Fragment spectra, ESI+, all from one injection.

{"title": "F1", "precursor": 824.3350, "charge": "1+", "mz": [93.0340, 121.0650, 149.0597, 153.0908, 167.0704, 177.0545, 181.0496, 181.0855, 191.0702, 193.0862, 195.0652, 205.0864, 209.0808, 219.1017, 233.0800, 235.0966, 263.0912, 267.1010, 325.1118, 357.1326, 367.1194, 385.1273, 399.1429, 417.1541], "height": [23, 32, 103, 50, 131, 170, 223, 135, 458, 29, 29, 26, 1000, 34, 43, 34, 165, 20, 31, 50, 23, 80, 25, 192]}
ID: Ion C39H54NO18+, likely [M+NH4]+ of C39H50O18; structure open. Likely class: Lignan glycosides. (p = 0.98). tR 301 s.
Possible structures for C39H50O18 [M+NH4]+ (probability): COc1cc(C2OCC3C(c4cc(OC)c(OC(CO)C(O)c5cc(OC)c(OC6OC(CO)C(O)C(O)C6O)c(OC)c5)c(OC)c4)OCC23)cc(OC)c1O 9%; COc1cc(C(O)C(CO)Oc2c(OC)cc(C3OCC4C(c5cc(OC)c(OC6OC(CO)C(O)C(O)C6O)c(OC)c5)OCC34)cc2OC)cc(OC)c1O 7%; something else 84%
Peaks: 149.0597 C9H9O2+; 153.0908 C9H13O2+; 167.0704 C9H11O3+; 177.0545 C10H9O3+; 181.0496 C9H9O4+; 181.0855 C10H13O3+; 191.0702 C11H11O3+; 209.0808 C11H13O4+; 233.0800 C13H13O4+; 263.0912 C14H15O5+; 357.1326 C20H21O6+; 385.1273 C21H21O7+; 417.1541 C22H25O8+

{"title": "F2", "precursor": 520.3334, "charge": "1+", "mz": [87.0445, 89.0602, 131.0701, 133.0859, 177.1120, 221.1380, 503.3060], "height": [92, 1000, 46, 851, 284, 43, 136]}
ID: [M+NH4]+ of undecaethylene glycol (C22H46O12); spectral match. OCCOCCOCCOCCOCCOCCOCCOCCOCCOCCOCCO. tR 248 s.
Peaks: 87.0445 C4H7O2+; 89.0602 C4H9O2+ (*CCOCCO); 131.0701 C6H11O3+; 133.0859 C6H13O3+ (*CCOCCOCCO); 177.1120 C8H17O4+ (*CCOCCOCCOCCO); 221.1380 C10H21O5+ (*CCOCCOCCOCCOCCO); 503.3060 C22H47O12+

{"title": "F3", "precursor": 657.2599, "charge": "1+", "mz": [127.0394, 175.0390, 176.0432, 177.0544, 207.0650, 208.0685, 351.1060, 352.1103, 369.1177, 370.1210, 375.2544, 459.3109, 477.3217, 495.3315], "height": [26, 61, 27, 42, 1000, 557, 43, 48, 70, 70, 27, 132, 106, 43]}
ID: Unassigned. tR 303 s.

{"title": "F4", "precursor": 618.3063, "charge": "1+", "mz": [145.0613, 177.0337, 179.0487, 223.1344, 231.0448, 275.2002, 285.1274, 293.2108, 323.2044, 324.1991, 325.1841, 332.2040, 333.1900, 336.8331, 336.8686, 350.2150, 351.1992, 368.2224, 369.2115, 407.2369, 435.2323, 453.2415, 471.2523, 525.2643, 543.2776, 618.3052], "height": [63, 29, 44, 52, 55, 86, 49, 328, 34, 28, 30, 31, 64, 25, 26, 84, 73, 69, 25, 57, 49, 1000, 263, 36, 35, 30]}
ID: Not annotated. tR 336 s.

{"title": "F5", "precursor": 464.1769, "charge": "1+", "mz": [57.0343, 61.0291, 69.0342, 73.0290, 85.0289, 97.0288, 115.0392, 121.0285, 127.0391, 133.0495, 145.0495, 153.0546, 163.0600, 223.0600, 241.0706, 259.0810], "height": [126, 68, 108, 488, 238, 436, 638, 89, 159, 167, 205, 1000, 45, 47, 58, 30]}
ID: C19H26O12, seen as [M+NH4]+. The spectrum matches Gaultherin, COC(=O)c1ccccc1OC1OC(COC2OCC(O)C(O)C2O)C(O)C(O)C1O (MSI level 2). Isomers are not excluded. (Organic oxygen compounds / Organooxygen compounds). tR 243 s.
Peaks: 57.0343 C3H5O+; 61.0291 C2H5O2+; 69.0342 C4H5O+; 73.0290 C3H5O2+; 85.0289 C4H5O2+; 97.0288 C5H5O2+; 115.0392 C5H7O3+; 121.0285 C7H5O2+; 133.0495 C5H9O4+; 145.0495 C6H9O4+; 153.0546 C8H9O3+; 163.0600 C6H11O5+; 223.0600 C11H11O5+; 241.0706 C11H13O6+; 259.0810 C11H15O7+

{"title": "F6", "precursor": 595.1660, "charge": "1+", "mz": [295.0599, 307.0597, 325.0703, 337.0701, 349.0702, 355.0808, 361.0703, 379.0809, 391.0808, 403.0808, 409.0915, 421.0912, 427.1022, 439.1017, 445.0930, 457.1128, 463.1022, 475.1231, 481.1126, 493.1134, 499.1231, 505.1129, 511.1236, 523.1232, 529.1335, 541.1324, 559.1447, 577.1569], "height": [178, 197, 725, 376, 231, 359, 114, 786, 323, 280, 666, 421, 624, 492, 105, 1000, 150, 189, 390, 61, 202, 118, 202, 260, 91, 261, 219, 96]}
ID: [M+H]+ of Vicenin 2 (C27H30O15); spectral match. O=c1cc(-c2ccc(O)cc2)oc2c(C3OC(CO)C(O)C(O)C3O)c(O)c(C3OC(CO)C(O)C(O)C3O)c(O)c12. (Phenylpropanoids and polyketides > Flavonoids). tR 229 s.
Peaks: 295.0599 C17H11O5+; 307.0597 C18H11O5+; 325.0703 C18H13O6+; 337.0701 C19H13O6+; 355.0808 C19H15O7+; 427.1022 C22H19O9+; 445.0930 C25H17O8+; 457.1128 C23H21O10+; 463.1022 C25H19O9+; 481.1126 C25H21O10+; 493.1134 C26H21O10+; 499.1231 C25H23O11+; 505.1129 C27H21O10+; 511.1236 C26H23O11+; 523.1232 C27H23O11+; 541.1324 C27H25O12+; 559.1447 C27H27O13+

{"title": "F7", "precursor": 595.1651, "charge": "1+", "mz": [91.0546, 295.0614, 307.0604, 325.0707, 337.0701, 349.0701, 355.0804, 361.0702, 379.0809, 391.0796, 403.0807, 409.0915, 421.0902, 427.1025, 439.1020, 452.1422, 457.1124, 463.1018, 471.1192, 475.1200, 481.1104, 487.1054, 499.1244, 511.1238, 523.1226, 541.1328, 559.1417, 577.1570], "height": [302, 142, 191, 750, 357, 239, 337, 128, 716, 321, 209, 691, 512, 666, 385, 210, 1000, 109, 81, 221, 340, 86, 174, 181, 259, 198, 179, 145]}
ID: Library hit: Vicenin 2; C27H30O15; [M+H]+; O=c1cc(-c2ccc(O)cc2)oc2c(C3OC(CO)C(O)C(O)C3O)c(O)c(C3OC(CO)C(O)C(O)C3O)c(O)c12. The isomer 5,7-dihydroxy-3-(4-hydroxyphenyl)-6,8-bis[3,4,5-trihydroxy-6-(hydroxymethyl)oxan-2-yl]chromen-4-one (O=c1c(-c2ccc(O)cc2)coc2c(C3OC(CO)C(O)C(O)C3O)c(O)c(C3OC(CO)C(O)C(O)C3O)c(O)c12) fits about as well. Class: Phenylpropanoids and polyketides > Flavonoids. tR 208 s.
Peaks: 295.0614 C17H11O5+; 307.0604 C18H11O5+; 325.0707 C18H13O6+; 337.0701 C19H13O6+; 355.0804 C19H15O7+; 427.1025 C22H19O9+; 457.1124 C23H21O10+; 463.1018 C25H19O9+; 499.1244 C25H23O11+; 511.1238 C26H23O11+; 523.1226 C27H23O11+; 541.1328 C27H25O12+

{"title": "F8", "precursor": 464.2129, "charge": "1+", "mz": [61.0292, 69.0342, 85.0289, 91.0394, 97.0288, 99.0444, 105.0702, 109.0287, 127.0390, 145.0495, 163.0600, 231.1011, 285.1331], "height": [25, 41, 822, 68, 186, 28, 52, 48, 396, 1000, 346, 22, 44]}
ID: Ion C20H34NO11+, likely [M+NH4]+ of C20H30O11; structure open. Likely class: Organooxygen compounds. (p = 1.00). tR 234 s.
Possible structures for C20H30O11 [M+NH4]+ (probability): OCC1OC(OCC2OC(OCCc3ccccc3)C(O)C(O)C2O)C(O)C(O)C1O 13%; Phenethyl sophoroside, OCC1OC(OC2C(OCCc3ccccc3)OC(CO)C(O)C2O)C(O)C(O)C1O 7%; something else 80%
Peaks: 69.0342 C4H5O+; 85.0289 C4H5O2+; 91.0394 C3H7O3+; 97.0288 C5H5O2+; 105.0702 C8H9+; 109.0287 C6H5O2+; 145.0495 C6H9O4+; 163.0600 C6H11O5+; 285.1331 C14H21O6+

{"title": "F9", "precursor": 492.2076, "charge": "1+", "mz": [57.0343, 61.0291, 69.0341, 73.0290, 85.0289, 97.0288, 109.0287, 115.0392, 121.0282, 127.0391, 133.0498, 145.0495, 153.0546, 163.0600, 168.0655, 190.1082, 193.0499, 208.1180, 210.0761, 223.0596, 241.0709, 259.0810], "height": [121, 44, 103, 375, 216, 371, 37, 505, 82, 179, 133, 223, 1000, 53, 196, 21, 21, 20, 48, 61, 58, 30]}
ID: Ion C21H34NO12+, likely [M+NH4]+ of C21H30O12; structure open. (p = 0.99). tR 243 s.
Peaks: 57.0343 C3H5O+; 61.0291 C2H5O2+; 69.0341 C4H5O+; 73.0290 C3H5O2+; 85.0289 C4H5O2+; 97.0288 C5H5O2+; 115.0392 C5H7O3+; 121.0282 C7H5O2+; 133.0498 C5H9O4+; 145.0495 C6H9O4+; 153.0546 C8H9O3+; 163.0600 C6H11O5+; 168.0655 C8H10NO3+; 210.0761 C10H12NO4+; 223.0596 C11H11O5+; 241.0709 C11H13O6+

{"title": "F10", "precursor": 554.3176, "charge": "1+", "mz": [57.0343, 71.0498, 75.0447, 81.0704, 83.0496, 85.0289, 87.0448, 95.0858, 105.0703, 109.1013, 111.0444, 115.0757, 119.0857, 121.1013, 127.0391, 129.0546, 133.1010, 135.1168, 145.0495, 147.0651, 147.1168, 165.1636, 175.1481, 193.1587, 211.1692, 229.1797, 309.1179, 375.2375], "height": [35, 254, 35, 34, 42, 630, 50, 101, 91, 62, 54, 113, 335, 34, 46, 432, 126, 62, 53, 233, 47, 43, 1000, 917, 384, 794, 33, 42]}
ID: Ion C25H48NO12+, likely [M+NH4]+ of C25H44O12; structure open. (p = 0.91). tR 218 s.
Peaks: 71.0498 C4H7O+; 83.0496 C5H7O+; 85.0289 C4H5O2+; 87.0448 C4H7O2+; 95.0858 C7H11+; 105.0703 C8H9+; 109.1013 C8H13+; 111.0444 C6H7O2+; 115.0757 C6H11O2+; 119.0857 C9H11+; 129.0546 C6H9O3+; 133.1010 C10H13+; 135.1168 C10H15+; 145.0495 C6H9O4+; 147.0651 C6H11O4+; 147.1168 C11H15+; 165.1636 C12H21+; 175.1481 C13H19+; 193.1587 C13H21O+; 211.1692 C13H23O2+; 229.1797 C13H25O3+; 375.2375 C19H35O7+

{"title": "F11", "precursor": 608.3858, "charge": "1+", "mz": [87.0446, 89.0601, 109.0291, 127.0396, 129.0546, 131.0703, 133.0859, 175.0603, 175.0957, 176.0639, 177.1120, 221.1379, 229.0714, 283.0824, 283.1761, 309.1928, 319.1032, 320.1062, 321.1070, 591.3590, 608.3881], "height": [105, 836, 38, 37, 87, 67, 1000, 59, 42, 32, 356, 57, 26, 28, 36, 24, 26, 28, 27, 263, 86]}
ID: Level 3: C26H54O14 | [M+NH4]+ | HO-PEG13-OH or isomer | OCCOCCOCCOCCOCCOCCOCCOCCOCCOCCOCCOCCOCCO. tR 259 s.
Peaks: 87.0446 C4H7O2+; 89.0601 C4H9O2+; 133.0859 C6H13O3+; 177.1120 C8H17O4+; 221.1379 C10H21O5+; 309.1928 C14H29O7+; 608.3881 C26H58NO14+ (precursor)

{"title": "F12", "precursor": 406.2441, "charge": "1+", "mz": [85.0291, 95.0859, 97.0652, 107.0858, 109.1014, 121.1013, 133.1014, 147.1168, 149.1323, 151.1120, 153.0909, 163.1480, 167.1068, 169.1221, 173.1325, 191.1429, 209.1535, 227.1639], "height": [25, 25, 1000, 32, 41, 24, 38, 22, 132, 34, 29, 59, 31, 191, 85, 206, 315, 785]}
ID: Ion C19H36NO8+, likely [M+NH4]+ of C19H32O8; structure open. (p = 0.98). tR 245 s.
Peaks: 97.0652 C6H9O+; 109.1014 C8H13+; 149.1323 C11H17+; 163.1480 C12H19+; 169.1221 C10H17O2+; 173.1325 C13H17+; 191.1429 C13H19O+; 209.1535 C13H21O2+; 227.1639 C13H23O3+

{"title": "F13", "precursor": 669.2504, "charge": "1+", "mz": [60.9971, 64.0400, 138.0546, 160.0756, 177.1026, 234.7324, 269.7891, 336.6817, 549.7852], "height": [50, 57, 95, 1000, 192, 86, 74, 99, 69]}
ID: Not annotated. tR 118 s.

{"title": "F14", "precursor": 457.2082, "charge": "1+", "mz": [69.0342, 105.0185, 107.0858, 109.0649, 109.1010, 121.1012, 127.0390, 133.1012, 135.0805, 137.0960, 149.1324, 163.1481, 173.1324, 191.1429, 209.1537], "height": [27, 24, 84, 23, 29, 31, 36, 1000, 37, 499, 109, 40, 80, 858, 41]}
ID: The ion is C22H33O10+. Likely class: Fatty Acyls. (p = 1.00). tR 310 s.
Peaks: 107.0858 C8H11+; 133.1012 C10H13+; 137.0960 C9H13O+; 149.1324 C11H17+; 163.1481 C12H19+; 173.1324 C13H17+; 191.1429 C13H19O+; 209.1537 C13H21O2+

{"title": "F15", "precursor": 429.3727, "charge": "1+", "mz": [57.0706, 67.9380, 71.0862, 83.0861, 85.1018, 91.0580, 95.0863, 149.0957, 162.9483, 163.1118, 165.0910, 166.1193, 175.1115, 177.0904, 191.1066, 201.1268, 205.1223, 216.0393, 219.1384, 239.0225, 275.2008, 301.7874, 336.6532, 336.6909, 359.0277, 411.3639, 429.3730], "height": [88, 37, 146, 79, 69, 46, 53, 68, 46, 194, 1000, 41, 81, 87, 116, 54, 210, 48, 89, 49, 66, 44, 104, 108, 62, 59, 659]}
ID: The ion is C29H49O2+. Likely class: Prenol lipids. (p = 0.99). tR 43 s.
Peaks: 57.0706 C4H9+; 71.0862 C5H11+; 83.0861 C6H11+; 85.1018 C6H13+; 95.0863 C7H11+; 149.0957 C10H13O+; 163.1118 C11H15O+; 165.0910 C10H13O2+; 175.1115 C12H15O+; 177.0904 C11H13O2+; 191.1066 C12H15O2+; 201.1268 C14H17O+; 205.1223 C13H17O2+; 219.1384 C14H19O2+; 275.2008 C18H27O2+; 411.3639 C29H47O+; 429.3730 C29H49O2+ (precursor)

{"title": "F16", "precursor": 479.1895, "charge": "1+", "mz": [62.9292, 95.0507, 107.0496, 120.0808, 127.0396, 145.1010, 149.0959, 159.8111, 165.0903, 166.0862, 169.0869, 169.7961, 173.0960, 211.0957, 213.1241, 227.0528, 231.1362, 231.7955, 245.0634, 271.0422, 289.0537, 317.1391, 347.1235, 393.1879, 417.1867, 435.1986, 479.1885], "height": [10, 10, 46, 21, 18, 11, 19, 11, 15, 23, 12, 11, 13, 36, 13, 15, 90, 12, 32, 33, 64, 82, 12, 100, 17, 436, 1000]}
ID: Ion C22H32NaO10+, likely [M+Na]+ of C22H32O10; structure open. (p = 0.93). tR 311 s.
Possible structures for C22H32O10 [M+Na]+ (probability): CC1=CC(=O)CC(C)(C)C1C=CC(C)OC1OC(COC(=O)CC(=O)O)C(O)C(O)C1O (in silico) 16%; something else 84%
Peaks: 107.0496 C7H7O+; 149.0959 C10H13O+; 211.0957 C11H15O4+; 231.1362 C13H20NaO2+; 245.0634 C8H14NaO7+; 271.0422 C9H12NaO8+; 289.0537 C9H14NaO9+; 317.1391 C18H21O5+; 393.1879 C19H30NaO7+; 435.1986 C21H32NaO8+; 479.1885 C22H32NaO10+ (precursor)

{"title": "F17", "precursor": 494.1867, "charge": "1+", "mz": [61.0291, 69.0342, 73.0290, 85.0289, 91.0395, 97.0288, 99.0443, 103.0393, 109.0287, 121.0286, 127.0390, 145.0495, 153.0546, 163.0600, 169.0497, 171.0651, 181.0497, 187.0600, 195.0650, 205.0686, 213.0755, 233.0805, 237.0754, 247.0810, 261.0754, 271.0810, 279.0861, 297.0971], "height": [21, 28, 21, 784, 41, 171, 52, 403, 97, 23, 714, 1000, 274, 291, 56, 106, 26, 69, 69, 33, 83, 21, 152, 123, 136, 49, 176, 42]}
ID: Ion C20H32NO13+, likely [M+NH4]+ of C20H28O13; structure open. (p = 0.99). tR 210 s.
Peaks: 85.0289 C4H5O2+; 91.0395 C3H7O3+; 97.0288 C5H5O2+; 99.0443 C5H7O2+; 103.0393 C4H7O3+; 109.0287 C6H5O2+; 145.0495 C6H9O4+; 153.0546 C8H9O3+; 163.0600 C6H11O5+; 169.0497 C8H9O4+; 171.0651 C8H11O4+; 187.0600 C8H11O5+; 195.0650 C10H11O4+; 213.0755 C10H13O5+; 237.0754 C12H13O5+; 247.0810 C10H15O7+; 261.0754 C14H13O5+; 271.0810 C12H15O7+; 297.0971 C14H17O7+

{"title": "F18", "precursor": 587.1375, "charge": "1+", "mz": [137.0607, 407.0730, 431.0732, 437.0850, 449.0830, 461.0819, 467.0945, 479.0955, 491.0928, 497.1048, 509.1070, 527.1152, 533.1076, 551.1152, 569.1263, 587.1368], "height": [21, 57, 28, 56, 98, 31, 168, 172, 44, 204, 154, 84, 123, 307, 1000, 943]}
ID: Formula C26H28O14, ion [M+Na]+. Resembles Schaftoside (O=c1cc(-c2ccc(O)cc2)oc2c(C3OCC(O)C(O)C3O)c(O)c(C3OC(CO)C(O)C(O)C3O)c(O)c12) but not peak for peak; possibly an isomer. Ambiguous: Isoschaftoside (O=c1cc(-c2ccc(O)cc2)oc2c(C3OC(CO)C(O)C(O)C3O)c(O)c(C3OCC(O)C(O)C3O)c(O)c12) fits too. tR 242 s.
Peaks: 407.0730 C20H16NaO8+; 437.0850 C21H18NaO9+; 449.0830 C22H18NaO9+; 467.0945 C22H20NaO10+; 479.0955 C23H20NaO10+; 497.1048 C23H22NaO11+; 527.1152 C24H24NaO12+; 569.1263 C26H26NaO13+; 587.1368 C26H28NaO14+ (precursor)

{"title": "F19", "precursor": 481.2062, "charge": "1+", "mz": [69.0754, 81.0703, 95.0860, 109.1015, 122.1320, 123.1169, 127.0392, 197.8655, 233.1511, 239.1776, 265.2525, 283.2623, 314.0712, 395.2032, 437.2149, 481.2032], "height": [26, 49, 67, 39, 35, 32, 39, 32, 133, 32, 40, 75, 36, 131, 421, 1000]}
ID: Ion C22H34NaO10+, likely [M+Na]+ of C22H34O10; structure open. (p = 0.94). tR 313 s.
Peaks: 81.0703 C6H9+; 95.0860 C7H11+; 109.1015 C8H13+; 123.1169 C9H15+; 233.1511 C13H22NaO2+; 265.2525 C18H33O+; 395.2032 C19H32NaO7+; 437.2149 C21H34NaO8+; 481.2032 C22H34NaO10+ (precursor)

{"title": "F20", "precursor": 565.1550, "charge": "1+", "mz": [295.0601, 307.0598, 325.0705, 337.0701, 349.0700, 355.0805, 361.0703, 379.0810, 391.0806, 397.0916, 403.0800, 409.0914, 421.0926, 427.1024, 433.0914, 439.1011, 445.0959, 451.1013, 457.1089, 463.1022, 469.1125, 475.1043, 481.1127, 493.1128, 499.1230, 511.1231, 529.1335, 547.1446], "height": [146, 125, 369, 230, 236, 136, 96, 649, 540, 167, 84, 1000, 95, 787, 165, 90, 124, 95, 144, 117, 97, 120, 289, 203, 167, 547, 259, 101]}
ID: [M+H]+, C26H28O14, O=c1cc(-c2ccc(O)cc2)oc2c(C3OC(CO)C(O)C(O)C3O)c(O)c(C3OCC(O)C(O)C3O)c(O)c12, Isoschaftoside [level 2] Alternative with the same formula: Schaftoside (O=c1cc(-c2ccc(O)cc2)oc2c(C3OCC(O)C(O)C3O)c(O)c(C3OC(CO)C(O)C(O)C3O)c(O)c12). Compound class: Phenylpropanoids and polyketides / Flavonoids. tR 224 s.
Peaks: 295.0601 C17H11O5+; 307.0598 C18H11O5+; 325.0705 C18H13O6+; 337.0701 C19H13O6+; 355.0805 C19H15O7+; 397.0916 C21H17O8+; 403.0800 C23H15O7+; 421.0926 C23H17O8+; 427.1024 C22H19O9+; 433.0914 C24H17O8+; 439.1011 C23H19O9+; 451.1013 C24H19O9+; 463.1022 C25H19O9+; 469.1125 C24H21O10+; 475.1043 C26H19O9+; 481.1127 C25H21O10+; 493.1128 C26H21O10+; 499.1230 C25H23O11+; 511.1231 C26H23O11+; 529.1335 C26H25O12+

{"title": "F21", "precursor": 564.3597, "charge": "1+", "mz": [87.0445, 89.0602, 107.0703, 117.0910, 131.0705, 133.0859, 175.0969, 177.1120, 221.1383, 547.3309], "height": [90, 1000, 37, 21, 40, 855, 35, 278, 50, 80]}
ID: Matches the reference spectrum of dodecaethylene glycol. Formula C24H50O13, ion [M+NH4]+, structure OCCOCCOCCOCCOCCOCCOCCOCCOCCOCCOCCOCCO. tR 254 s.
Peaks: 87.0445 C4H7O2+; 89.0602 C4H9O2+ (*CCOCCO); 117.0910 C6H13O2+; 131.0705 C6H11O3+; 133.0859 C6H13O3+ (*CCOCCOCCO); 175.0969 C8H15O4+; 177.1120 C8H17O4+ (*CCOCCOCCOCCO); 221.1383 C10H21O5+ (*CCOCCOCCOCCOCCO); 547.3309 C24H51O13+

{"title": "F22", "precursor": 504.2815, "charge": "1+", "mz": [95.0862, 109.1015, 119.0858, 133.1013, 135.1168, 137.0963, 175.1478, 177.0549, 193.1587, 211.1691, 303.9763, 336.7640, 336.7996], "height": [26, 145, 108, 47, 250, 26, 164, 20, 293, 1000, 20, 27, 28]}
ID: Ion C24H42NO10+, likely [M+NH4]+ of C24H38O10; structure open. Likely class: Fatty Acyls. (p = 0.98). tR 312 s.
Peaks: 109.1015 C8H13+; 119.0858 C9H11+; 133.1013 C10H13+; 135.1168 C10H15+; 175.1478 C13H19+; 193.1587 C13H21O+; 211.1691 C13H23O2+

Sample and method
Species: Chamaedorea metallica
Acquired on: Orbitrap Fusion
Setting: botanical garden, adult live plants
Material: leaf
Title: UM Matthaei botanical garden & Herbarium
Keywords: Plant peptides
MassIVE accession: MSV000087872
